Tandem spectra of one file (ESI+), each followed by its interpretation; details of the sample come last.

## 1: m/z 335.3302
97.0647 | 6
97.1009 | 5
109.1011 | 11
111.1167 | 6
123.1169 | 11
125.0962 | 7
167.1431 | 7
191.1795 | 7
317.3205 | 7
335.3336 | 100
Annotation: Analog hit: Lactobacillic acid | CCCCCCC1CC1CCCCCCCCCC(=O)O | [M+H-H2O]+ | delta +56.0626 | +C4H8. (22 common, 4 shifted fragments) Ion formula C23H43O+. Treat the relationship as a lead only. Eluted at 35.8 min.
Peak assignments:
335.3336 C23H43O+ precursor
317.3205 C23H41+ (loss of H2O)
191.1795 C14H23+
167.1431 C11H19O+
125.0962 C8H13O+
123.1169 C9H15+
111.1167 C8H15+
109.1011 C8H13+
97.1009 C7H13+
97.0647 C6H9O+

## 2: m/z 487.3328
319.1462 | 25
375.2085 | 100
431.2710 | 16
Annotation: Ion C30H48O3P+, likely [M+H]+ of C30H47O3P; structure open. Class: Benzene and substituted derivatives. Eluted at 39.1 min.
Peak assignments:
431.2710 C26H40O3P+ (loss of C4H8)
375.2085 C22H32O3P+
319.1462 C18H24O3P+
Candidates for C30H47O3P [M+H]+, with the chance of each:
CCP(=O)(Oc1ccc(C(C)(C)C)cc1C(C)(C)C)Oc1ccc(C(C)(C)C)cc1C(C)(C)C (in silico), p=0.08
bis(2,4-ditert-butyl-6-methylphenyl) hydrogen phosphite, Cc1cc(C(C)(C)C)cc(C(C)(C)C)c1OP(O)Oc1c(C)cc(C(C)(C)C)cc1C(C)(C)C, p=0.06
bis(2,4-ditert-butylphenyl) ethyl phosphite, CCOP(Oc1ccc(C(C)(C)C)cc1C(C)(C)C)Oc1ccc(C(C)(C)C)cc1C(C)(C)C, p=0.04
bis(2,6-ditert-butyl-4-methylphenyl) hydrogen phosphite, Cc1cc(C(C)(C)C)c(OP(O)Oc2c(C(C)(C)C)cc(C)cc2C(C)(C)C)c(C(C)(C)C)c1, p=0.04
other, p=0.78

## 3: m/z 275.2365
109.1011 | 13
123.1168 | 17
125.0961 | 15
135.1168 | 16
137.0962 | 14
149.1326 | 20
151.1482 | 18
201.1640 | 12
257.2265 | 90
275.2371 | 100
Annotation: Ion C19H31O+, likely [M+H]+ of C19H30O; structure open. Eluted at 30.5 min.
Peak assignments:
275.2371 C19H31O+ precursor
257.2265 C19H29+ (loss of H2O)
201.1640 C15H21+ (loss of C4H10O)
151.1482 C11H19+
149.1326 C11H17+
137.0962 C9H13O+
135.1168 C10H15+
125.0961 C8H13O+
123.1168 C9H15+
109.1011 C8H13+

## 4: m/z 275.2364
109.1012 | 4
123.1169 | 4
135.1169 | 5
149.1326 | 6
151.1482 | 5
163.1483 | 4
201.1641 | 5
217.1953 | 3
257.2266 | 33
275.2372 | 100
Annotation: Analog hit: FA 18:2 | [M+H-H2O]+ | delta +12.0000 | +C. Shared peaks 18, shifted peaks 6. That gives C19H31O+. The scaffold is a hypothesis. Eluted at 29.0 min.
Peak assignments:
275.2372 C19H31O+ precursor
257.2266 C19H29+ (loss of H2O)
217.1953 C16H25+ (loss of C3H6O)
201.1641 C15H21+ (loss of C4H10O)
163.1483 C12H19+
151.1482 C11H19+
149.1326 C11H17+
135.1169 C10H15+
123.1169 C9H15+
109.1012 C8H13+

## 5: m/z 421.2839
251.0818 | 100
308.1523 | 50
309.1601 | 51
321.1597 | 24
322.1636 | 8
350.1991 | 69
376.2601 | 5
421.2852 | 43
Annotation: Ion C27H37N2O2+, likely [M+H]+ of C27H36N2O2; structure open. Class: Anthracenes. Eluted at 40.5 min.
Peak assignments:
421.2852 C27H37N2O2+ precursor
350.1991 C22H26N2O2+•
321.1597 C20H21N2O2+
309.1601 C19H21N2O2+
308.1523 C19H20N2O2+•
251.0818 C15H11N2O2+
Candidates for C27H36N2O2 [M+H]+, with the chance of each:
CCCCCCCCNc1ccc(NCCCCC)c2c1C(=O)c1ccccc1C2=O (in silico), p=0.16
CCCCC(CC)CNc1ccc(NCCC(C)C)c2c1C(=O)c1ccccc1C2=O, p=0.12
other, p=0.72

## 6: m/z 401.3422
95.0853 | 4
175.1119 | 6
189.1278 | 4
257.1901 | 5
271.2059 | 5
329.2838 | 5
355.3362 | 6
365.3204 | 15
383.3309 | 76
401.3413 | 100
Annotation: Composition C27H45O2+; not identified further. Class: Steroids and steroid derivatives. Eluted at 35.4 min.
Peak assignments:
401.3413 C27H45O2+ precursor
383.3309 C27H43O+ (loss of H2O)
365.3204 C27H41+ (loss of 2 H2O)
355.3362 C26H43+ (loss of CH2O2)
329.2838 C23H37O+ (loss of C4H8O)
271.2059 C19H27O+
257.1901 C18H25O+
189.1278 C13H17O+
175.1119 C12H15O+
95.0853 C7H11+

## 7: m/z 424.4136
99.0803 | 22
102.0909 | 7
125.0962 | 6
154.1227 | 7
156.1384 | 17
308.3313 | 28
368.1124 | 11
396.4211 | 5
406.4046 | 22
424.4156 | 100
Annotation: Ion formula probably C27H54NO2+. Another ion of the same compound would help confirm this. Eluted at 45.8 min.
Peak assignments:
424.4156 C27H54NO2+ precursor
406.4046 C27H52NO+ (loss of H2O)
396.4211 C26H54NO+ (loss of CO)
308.3313 C21H42N+
156.1384 C9H18NO+
154.1227 C9H16NO+
125.0962 C8H13O+
99.0803 C6H11O+

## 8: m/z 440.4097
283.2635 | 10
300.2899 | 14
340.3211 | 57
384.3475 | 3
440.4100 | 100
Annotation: Ion C27H54NO3+, likely [M+H]+ of C27H53NO3; structure open. Eluted at 45.0 min.
Peak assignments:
440.4100 C27H54NO3+ precursor
384.3475 C23H46NO3+ (loss of C4H8)
340.3211 C21H42NO2+
300.2899 C18H38NO2+
283.2635 C18H35O2+
Candidates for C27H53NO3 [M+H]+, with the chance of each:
CCCCCCCCCCCCCCCC(=O)OCCN1C(C)(C)CC(O)CC1(C)C (in silico), p=0.20
other, p=0.80

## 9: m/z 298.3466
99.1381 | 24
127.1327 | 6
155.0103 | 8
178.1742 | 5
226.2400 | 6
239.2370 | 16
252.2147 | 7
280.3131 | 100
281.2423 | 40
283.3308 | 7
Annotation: Composition C20H44N+; not identified further. Eluted at 42.4 min.

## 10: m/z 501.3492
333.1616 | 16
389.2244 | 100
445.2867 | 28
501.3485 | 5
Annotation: Ion C31H50O3P+, likely [M+H]+ of C31H49O3P; structure open. Class: Benzene and substituted derivatives. Eluted at 45.0 min.
Peak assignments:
501.3485 C31H50O3P+ precursor
445.2867 C27H42O3P+ (loss of C4H8)
389.2244 C23H34O3P+
333.1616 C19H26O3P+

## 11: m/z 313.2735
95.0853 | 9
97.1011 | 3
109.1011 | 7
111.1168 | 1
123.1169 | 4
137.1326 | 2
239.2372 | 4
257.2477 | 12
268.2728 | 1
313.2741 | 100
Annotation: Composition C19H37O3+; not identified further. Class: Glycerolipids. Eluted at 25.3 min.
Peak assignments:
313.2741 C19H37O3+ precursor
257.2477 C16H33O2+ (loss of C3H4O)
239.2372 C16H31O+ (loss of C3H6O2)
137.1326 C10H17+
123.1169 C9H15+
111.1168 C8H15+
109.1011 C8H13+
97.1011 C7H13+
95.0853 C7H11+

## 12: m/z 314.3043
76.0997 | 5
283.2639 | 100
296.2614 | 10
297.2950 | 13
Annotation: Composition C19H40NO2+; not identified further. Eluted at 30.4 min.
Peak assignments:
283.2639 C18H35O2+ (loss of CH5N)

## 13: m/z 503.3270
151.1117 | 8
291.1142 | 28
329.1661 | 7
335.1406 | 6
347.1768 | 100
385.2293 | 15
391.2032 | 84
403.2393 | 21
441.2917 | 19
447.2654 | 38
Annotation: Ion C30H48O4P+, likely [M+H]+ of C30H47O4P; structure open. Class: Benzene and substituted derivatives. Eluted at 33.8 min.
Peak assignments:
447.2654 C26H40O4P+ (loss of C4H8)
403.2393 C24H36O3P+
391.2032 C22H32O4P+
347.1768 C20H28O3P+
335.1406 C18H24O4P+
291.1142 C16H20O3P+
151.1117 C10H15O+
Candidates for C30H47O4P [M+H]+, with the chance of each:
bis(2,4-ditert-butylphenyl) 2-hydroxyethyl phosphite, CC(C)(C)c1ccc(OP(OCCO)Oc2ccc(C(C)(C)C)cc2C(C)(C)C)c(C(C)(C)C)c1, p=0.42
other, p=0.58

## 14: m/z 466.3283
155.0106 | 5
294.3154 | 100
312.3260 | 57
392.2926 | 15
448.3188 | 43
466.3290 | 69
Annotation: Ion C23H49NO6P+, likely [M+H]+ of C23H48NO6P; structure open. Class: Glycerophospholipids. Eluted at 26.8 min.
Peak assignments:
466.3290 C23H49NO6P+ precursor
448.3188 C23H47NO5P+ (loss of H2O)
392.2926 C20H43NO4P+ (loss of C3H6O2)
312.3260 C20H42NO+
294.3154 C20H40N+
155.0106 C3H8O5P+

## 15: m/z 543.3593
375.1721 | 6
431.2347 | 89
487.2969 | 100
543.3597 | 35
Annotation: Ion C33H52O4P+, likely [M+H]+ of C33H51O4P; structure open. Eluted at 38.5 min.
Peak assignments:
543.3597 C33H52O4P+ precursor
487.2969 C29H44O4P+ (loss of C4H8)
431.2347 C25H36O4P+
375.1721 C21H28O4P+
Candidates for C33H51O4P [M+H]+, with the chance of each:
CCC(C)OP1(=O)Oc2c(cc(C(C)(C)C)cc2C(C)(C)C)Cc2cc(C(C)(C)C)cc(C(C)(C)C)c2O1, p=0.14
other, p=0.86

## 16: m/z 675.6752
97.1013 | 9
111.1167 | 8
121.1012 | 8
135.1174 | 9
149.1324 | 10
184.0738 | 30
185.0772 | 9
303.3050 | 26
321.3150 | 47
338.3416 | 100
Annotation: Composition C44H87N2O2+; not identified further. Eluted at 38.3 min.
Peak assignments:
338.3416 C22H44NO+
321.3150 C22H41O+
303.3050 C22H39+
149.1324 C11H17+
135.1174 C10H15+
121.1012 C9H13+
111.1167 C8H15+
97.1013 C7H13+

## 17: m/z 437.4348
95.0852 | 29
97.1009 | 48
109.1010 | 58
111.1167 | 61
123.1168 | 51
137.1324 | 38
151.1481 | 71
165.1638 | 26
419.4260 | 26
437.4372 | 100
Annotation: Composition C29H57O2+; not identified further. Eluted at 42.8 min.
Peak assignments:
437.4372 C29H57O2+ precursor
419.4260 C29H55O+ (loss of H2O)
165.1638 C12H21+
151.1481 C11H19+
137.1324 C10H17+
123.1168 C9H15+
111.1167 C8H15+
109.1010 C8H13+
97.1009 C7H13+
95.0852 C7H11+

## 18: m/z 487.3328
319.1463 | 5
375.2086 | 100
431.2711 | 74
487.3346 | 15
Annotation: Ion C30H48O3P+, likely [M+H]+ of C30H47O3P; structure open. Class: Benzene and substituted derivatives. Eluted at 38.0 min.
Peak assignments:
487.3346 C30H48O3P+ precursor
431.2711 C26H40O3P+ (loss of C4H8)
375.2086 C22H32O3P+
319.1463 C18H24O3P+

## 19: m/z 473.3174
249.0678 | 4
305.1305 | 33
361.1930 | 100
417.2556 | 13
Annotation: Ion C29H46O3P+, likely [M+H]+ of C29H45O3P; structure open. Class: Benzene and substituted derivatives. Eluted at 34.2 min.
Peak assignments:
417.2556 C25H38O3P+ (loss of C4H8)
361.1930 C21H30O3P+
305.1305 C17H22O3P+
249.0678 C13H14O3P+
Candidates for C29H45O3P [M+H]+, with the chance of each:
CC(C)(C)c1ccc(OP(C)(=O)Oc2ccc(C(C)(C)C)cc2C(C)(C)C)c(C(C)(C)C)c1, p=0.25
bis(2,4-ditert-butylphenyl) methyl phosphite, COP(Oc1ccc(C(C)(C)C)cc1C(C)(C)C)Oc1ccc(C(C)(C)C)cc1C(C)(C)C, p=0.14
Cc1cc(C(C)(C)C)c(OP(O)Oc2ccc(C(C)(C)C)cc2C(C)(C)C)c(C(C)(C)C)c1, p=0.11
other, p=0.50

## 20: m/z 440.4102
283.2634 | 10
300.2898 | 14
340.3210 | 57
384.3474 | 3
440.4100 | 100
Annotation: Ion C27H54NO3+, likely [M+H]+ of C27H53NO3; structure open. Eluted at 43.9 min.
Peak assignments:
440.4100 C27H54NO3+ precursor
384.3474 C23H46NO3+ (loss of C4H8)
340.3210 C21H42NO2+
300.2898 C18H38NO2+
283.2634 C18H35O2+
Candidates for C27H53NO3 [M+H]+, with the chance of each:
CCCCCCCCCCCCCCCC(=O)OCCN1C(C)(C)CC(O)CC1(C)C (in silico), p=0.20
other, p=0.80

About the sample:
Sample origin: Homo sapiens
Mass spectrometer: LTQ Orbitrap Velos
This injection: treatment: icMERS-CoV infection; method: lipidomics, positive mode, HSS T3 column, LTQ Orbitrap Velos; material: primary human microvascular endothelial cells; time: 36 h; extract: MPLEx chloroform phase (lipids)
Study: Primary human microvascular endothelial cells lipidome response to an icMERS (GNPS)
Keywords: omics, lipidomics, MERS-CoV
